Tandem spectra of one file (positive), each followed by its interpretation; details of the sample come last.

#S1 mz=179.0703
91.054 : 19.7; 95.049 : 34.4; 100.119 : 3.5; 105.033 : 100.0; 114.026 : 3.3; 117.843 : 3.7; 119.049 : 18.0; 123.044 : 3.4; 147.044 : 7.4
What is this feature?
Ion formula C10H11O3+; adduct and structure open. Retention time: 471 s.

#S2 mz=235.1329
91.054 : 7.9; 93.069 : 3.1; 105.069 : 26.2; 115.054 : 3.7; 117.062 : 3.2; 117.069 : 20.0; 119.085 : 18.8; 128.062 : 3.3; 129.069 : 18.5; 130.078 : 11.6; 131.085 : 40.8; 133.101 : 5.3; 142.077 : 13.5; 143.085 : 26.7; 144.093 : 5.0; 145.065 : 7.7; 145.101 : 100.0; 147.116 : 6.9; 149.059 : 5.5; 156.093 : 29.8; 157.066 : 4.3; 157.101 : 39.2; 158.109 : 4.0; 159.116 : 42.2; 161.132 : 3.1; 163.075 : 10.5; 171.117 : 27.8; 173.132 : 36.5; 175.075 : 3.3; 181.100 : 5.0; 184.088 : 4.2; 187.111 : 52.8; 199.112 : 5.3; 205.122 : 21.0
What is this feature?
Ion C14H19O3+, likely [M+H]+ of C14H18O3; structure open. Retention time: 471 s.
Possible structures for C14H18O3 [M+H]+ (probability): Pterosin G, Cc1cc2c(c(C)c1CCO)C(=O)C(CO)C2 (0.11); CC1=CC2CC(C)(C)C(O)C2C2=C1COC2=O (0.04); none of these (0.85)

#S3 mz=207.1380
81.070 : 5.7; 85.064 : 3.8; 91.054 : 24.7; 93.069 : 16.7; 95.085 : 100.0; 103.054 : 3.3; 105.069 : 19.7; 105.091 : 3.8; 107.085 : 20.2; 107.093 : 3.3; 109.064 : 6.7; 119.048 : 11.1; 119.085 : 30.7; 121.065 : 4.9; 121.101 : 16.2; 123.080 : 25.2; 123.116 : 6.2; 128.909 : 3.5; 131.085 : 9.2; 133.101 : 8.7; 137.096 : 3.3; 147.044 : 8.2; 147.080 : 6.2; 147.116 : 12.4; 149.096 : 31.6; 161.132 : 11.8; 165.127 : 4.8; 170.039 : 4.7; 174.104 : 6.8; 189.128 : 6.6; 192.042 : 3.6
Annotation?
Ion formula C13H19O2+; adduct and structure open. Retention time: 477 s.

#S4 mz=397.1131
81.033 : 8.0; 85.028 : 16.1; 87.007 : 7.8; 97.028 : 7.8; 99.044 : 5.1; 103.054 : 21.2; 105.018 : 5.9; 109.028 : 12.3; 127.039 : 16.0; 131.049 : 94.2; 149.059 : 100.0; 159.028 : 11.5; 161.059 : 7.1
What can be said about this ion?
Ion C18H21O10+, likely [M+H]+ of C18H20O10; structure open. Retention time: 485 s.
Possible structures for C18H20O10 [M+H]+ (probability): O=C(O)CC(=O)OCC1OC(OC(=O)C=Cc2ccccc2)C(O)C(O)C1O (in silico) (0.17); none of these (0.83)

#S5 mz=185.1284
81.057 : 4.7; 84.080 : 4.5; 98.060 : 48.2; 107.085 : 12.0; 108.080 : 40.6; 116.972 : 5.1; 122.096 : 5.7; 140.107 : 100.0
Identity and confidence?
Ion formula C9H17N2O2+; adduct and structure open. Retention time: 492 s.

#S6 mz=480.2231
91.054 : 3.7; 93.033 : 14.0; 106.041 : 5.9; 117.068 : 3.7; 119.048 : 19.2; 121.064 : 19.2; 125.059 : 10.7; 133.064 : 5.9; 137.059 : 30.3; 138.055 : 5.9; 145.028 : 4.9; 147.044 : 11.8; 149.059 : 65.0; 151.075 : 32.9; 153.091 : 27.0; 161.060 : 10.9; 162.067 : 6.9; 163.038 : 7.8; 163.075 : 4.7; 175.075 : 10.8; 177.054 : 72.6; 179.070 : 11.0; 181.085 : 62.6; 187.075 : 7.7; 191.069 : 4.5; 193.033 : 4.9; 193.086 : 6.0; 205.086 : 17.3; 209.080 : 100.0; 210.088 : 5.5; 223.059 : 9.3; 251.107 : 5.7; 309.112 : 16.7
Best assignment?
Ion C24H34NO9+, likely [M+NH4]+ of C24H30O9; structure open. Retention time: 493 s.

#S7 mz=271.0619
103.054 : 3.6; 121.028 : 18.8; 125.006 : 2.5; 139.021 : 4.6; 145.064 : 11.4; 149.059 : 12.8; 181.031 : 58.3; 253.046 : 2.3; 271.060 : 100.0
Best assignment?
No confident match or formula. Retention time: 493 s.

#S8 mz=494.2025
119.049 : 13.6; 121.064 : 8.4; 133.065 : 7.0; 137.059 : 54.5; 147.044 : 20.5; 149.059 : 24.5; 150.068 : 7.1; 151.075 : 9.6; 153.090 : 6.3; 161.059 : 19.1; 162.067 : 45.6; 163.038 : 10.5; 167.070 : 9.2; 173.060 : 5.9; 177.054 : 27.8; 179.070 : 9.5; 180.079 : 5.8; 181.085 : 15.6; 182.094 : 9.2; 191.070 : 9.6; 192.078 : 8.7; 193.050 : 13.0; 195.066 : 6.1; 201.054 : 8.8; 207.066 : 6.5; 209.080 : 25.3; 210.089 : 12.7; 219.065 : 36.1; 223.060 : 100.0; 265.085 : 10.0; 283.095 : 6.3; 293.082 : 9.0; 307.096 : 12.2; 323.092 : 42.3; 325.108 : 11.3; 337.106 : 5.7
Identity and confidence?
Ion C24H32NO10+, likely [M+NH4]+ of C24H28O10; structure open. Retention time: 501 s.

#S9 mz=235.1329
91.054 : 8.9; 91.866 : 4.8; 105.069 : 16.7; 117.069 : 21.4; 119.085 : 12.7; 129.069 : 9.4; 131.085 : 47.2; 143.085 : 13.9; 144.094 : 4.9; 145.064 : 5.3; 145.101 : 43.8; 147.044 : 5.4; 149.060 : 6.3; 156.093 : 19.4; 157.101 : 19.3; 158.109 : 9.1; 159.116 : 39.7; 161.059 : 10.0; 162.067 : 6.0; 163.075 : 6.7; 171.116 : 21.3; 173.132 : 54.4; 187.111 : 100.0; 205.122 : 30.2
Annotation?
Ion C14H19O3+, likely [M+H]+ of C14H18O3; structure open. Retention time: 501 s.
Possible structures for C14H18O3 [M+H]+ (probability): Pterosin G, Cc1cc2c(c(C)c1CCO)C(=O)C(CO)C2 (0.10); CC1=CC2CC(C)(C)C(O)C2C2=C1COC2=O (0.04); none of these (0.86)

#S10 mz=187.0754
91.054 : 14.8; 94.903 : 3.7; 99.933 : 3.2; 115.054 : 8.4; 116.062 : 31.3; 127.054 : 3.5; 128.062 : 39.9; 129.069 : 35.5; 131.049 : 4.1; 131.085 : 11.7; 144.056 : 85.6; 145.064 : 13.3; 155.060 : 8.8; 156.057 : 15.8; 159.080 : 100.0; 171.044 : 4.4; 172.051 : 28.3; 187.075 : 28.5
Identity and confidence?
Ion formula C12H11O2+; adduct and structure open. Retention time: 503 s.

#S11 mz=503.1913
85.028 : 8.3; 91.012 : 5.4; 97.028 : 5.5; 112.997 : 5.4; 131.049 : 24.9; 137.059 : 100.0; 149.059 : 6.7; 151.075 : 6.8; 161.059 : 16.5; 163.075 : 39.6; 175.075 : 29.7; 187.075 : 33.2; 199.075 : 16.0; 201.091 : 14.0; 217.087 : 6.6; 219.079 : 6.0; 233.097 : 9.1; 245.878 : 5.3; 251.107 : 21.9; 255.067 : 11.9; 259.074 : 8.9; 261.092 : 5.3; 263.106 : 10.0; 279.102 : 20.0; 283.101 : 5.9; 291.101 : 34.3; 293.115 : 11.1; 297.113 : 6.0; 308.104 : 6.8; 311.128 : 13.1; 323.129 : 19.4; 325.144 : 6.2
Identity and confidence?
Ion formula C26H31O10+; adduct and structure open. Retention time: 503 s.

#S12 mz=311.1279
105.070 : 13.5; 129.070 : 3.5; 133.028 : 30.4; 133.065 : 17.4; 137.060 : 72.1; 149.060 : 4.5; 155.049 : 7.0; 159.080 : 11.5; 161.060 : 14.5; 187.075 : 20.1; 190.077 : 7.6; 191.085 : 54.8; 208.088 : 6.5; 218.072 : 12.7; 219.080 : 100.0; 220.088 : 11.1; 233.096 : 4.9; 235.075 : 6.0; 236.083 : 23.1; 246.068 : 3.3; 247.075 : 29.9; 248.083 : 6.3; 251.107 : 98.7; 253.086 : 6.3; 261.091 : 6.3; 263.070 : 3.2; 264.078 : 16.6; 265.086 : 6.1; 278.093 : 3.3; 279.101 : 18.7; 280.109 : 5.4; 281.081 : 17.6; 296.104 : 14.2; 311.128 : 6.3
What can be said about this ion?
Ion formula C19H19O4+; adduct and structure open. Retention time: 503 s.

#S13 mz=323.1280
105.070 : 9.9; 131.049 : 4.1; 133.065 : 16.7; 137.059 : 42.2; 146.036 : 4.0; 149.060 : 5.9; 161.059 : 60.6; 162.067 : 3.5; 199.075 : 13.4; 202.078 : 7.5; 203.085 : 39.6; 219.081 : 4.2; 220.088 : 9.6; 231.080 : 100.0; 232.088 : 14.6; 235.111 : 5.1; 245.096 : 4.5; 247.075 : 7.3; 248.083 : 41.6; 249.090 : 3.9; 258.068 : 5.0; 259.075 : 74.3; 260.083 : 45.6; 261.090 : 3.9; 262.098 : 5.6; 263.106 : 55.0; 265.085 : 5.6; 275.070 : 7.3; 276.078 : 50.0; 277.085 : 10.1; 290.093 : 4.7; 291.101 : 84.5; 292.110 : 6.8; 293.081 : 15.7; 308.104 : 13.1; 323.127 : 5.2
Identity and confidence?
Ion formula C20H19O4+; adduct and structure open. Retention time: 503 s.

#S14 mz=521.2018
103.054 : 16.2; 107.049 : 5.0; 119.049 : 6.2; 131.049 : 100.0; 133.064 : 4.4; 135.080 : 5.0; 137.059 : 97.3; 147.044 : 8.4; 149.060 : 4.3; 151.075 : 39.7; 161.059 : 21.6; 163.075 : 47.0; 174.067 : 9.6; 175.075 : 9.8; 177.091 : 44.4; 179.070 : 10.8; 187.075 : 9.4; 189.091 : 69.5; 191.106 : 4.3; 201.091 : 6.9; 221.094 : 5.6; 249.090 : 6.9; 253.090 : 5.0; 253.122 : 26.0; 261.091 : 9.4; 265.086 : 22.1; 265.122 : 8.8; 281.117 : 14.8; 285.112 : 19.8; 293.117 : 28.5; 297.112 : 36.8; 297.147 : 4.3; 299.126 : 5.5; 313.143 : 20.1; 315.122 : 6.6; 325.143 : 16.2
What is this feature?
Ion formula C26H33O11+; adduct and structure open. Retention time: 504 s.

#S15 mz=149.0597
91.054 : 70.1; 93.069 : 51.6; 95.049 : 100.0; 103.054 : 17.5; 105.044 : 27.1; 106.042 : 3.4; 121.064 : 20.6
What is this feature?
Ion formula C9H9O2+; adduct and structure open. Retention time: 505 s.

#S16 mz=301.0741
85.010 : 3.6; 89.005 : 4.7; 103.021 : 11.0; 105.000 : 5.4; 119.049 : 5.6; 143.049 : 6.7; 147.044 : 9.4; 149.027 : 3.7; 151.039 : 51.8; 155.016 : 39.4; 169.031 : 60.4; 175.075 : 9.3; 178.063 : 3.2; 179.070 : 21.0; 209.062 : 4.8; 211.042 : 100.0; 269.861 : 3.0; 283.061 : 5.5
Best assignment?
Ion formula C13H17O6S+; adduct and structure open. Retention time: 512 s.

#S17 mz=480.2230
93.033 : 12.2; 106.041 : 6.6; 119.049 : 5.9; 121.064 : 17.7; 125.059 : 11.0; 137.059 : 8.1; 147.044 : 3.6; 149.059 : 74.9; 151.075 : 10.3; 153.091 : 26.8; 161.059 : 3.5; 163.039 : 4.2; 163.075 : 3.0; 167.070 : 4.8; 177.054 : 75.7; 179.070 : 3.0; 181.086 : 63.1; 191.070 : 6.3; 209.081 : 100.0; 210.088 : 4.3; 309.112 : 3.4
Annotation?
Ion C24H34NO9+, likely [M+NH4]+ of C24H30O9; structure open. Retention time: 520 s.

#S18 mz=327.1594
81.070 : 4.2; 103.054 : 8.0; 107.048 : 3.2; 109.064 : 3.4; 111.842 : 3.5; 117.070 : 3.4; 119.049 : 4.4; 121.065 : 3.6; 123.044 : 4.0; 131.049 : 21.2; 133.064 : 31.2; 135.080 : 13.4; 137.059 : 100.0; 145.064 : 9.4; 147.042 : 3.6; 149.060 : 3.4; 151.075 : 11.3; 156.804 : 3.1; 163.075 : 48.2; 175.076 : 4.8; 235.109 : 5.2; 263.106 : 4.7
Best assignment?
Ion formula C20H23O4+; adduct and structure open. Retention time: 523 s.
Possible structures (probability): Secoisolariciresinol, COc1cc(CC(CO)C(CO)Cc2ccc(O)c(OC)c2)ccc1O as [M+H-2H2O]+ (0.30); COc1ccc2c(c1)CC(C1COc3ccc(OC)cc3C1)CO2 as [M+H]+ (0.03); none of these (0.67)

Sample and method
Source: Sorghum bicolor
Acquired on: Orbitrap Fusion
Study design: Sorghum root metabolomics in response to colonization by arbuscular mycorrhizal fungi. Two sorghum accessions were inoculated with different mycorrhizal species or a mixture, and compared with non-inoculated roots.
Method: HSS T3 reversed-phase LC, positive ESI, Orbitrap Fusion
Material: root
Strain: accession PI29
Data set: Sorghum Root Metabolomics
Keywords: Sorghum, root, plant
